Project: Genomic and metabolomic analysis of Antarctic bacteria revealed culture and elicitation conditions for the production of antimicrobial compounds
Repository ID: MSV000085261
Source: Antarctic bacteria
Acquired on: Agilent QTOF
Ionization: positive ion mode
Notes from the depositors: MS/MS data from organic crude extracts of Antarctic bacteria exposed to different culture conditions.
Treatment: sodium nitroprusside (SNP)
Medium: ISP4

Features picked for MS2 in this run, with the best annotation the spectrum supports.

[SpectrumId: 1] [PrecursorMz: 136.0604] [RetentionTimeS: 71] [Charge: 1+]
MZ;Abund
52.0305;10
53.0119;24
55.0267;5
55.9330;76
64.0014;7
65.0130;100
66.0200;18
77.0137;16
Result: The ion is C5H6N5+. (p = 1.00).
Peak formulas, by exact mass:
- 77.0137 C4HN2+ (CH5N3 lost)
- 65.0130 C3HN2+ (C2H5N3 lost)
- 53.0119 C2HN2+ (C3H5N3 lost)

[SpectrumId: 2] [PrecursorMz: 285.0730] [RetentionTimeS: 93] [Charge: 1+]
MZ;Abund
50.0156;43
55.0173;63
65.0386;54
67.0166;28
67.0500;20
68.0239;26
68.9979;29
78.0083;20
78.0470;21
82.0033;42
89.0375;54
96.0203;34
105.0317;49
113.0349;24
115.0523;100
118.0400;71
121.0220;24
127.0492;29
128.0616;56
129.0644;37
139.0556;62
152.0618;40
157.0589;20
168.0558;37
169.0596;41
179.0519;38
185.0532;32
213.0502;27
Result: Likely formula C16H12O5 ([M+H]+, ion C16H13O5+). (p = 0.95).
Chance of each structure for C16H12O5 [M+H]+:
- Glycitein, COc1cc2c(=O)c(-c3ccc(O)cc3)coc2cc1O, p=0.26
- other, p=0.74
Peak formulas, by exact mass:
- 115.0523 C9H7+
- 105.0317 C7H5O+
- 89.0375 C7H5+
- 68.9979 C3HO2+
- 67.0166 C4H3O+
- 65.0386 C5H5+
- 55.0173 C3H3O+

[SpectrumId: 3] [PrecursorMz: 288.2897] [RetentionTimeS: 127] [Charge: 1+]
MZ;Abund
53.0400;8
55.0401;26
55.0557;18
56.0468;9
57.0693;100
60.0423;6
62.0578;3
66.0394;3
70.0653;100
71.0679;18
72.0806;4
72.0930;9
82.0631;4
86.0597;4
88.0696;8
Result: Ion formula probably C17H38NO2+. (p = 0.72).
Chance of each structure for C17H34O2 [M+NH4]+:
- Isopropyl myristate, CCCCCCCCCCCCCC(=O)OC(C)C, p=0.14
- Ethyl pentadecanoate, CCCCCCCCCCCCCCC(=O)OCC, p=0.05
- Nonyl octanoate, CCCCCCCCCOC(=O)CCCCCCC, p=0.04
- other, p=0.77
Peak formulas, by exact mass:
- 86.0597 C4H8NO+
- 72.0806 C4H10N+
- 70.0653 C4H8N+
- 57.0693 C4H9+
- 55.0557 C4H7+
- 53.0400 C4H5+

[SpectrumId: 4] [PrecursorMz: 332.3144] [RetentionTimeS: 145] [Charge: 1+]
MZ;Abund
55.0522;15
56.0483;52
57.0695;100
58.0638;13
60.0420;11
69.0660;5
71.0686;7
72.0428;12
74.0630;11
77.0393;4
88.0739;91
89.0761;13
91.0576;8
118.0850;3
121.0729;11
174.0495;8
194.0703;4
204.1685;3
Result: The ion is C19H42NO3+. (p = 0.96).
Chance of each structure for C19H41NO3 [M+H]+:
- CCCCCCCCCCCCCCC[N+]([O-])(CCO)CCO (in silico), p=0.13
- 2-[3-dodecoxypropyl(2-hydroxyethyl)amino]ethanol, CCCCCCCCCCCCOCCCN(CCO)CCO, p=0.04
- CCCCCCCCCCCCCCOCN(CCO)CCO (in silico), p=0.03
- other, p=0.80
Peak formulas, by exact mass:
- 88.0739 C4H10NO+
- 72.0428 C3H6NO+
- 58.0638 C3H8N+
- 57.0695 C4H9+
- 56.0483 C3H6N+
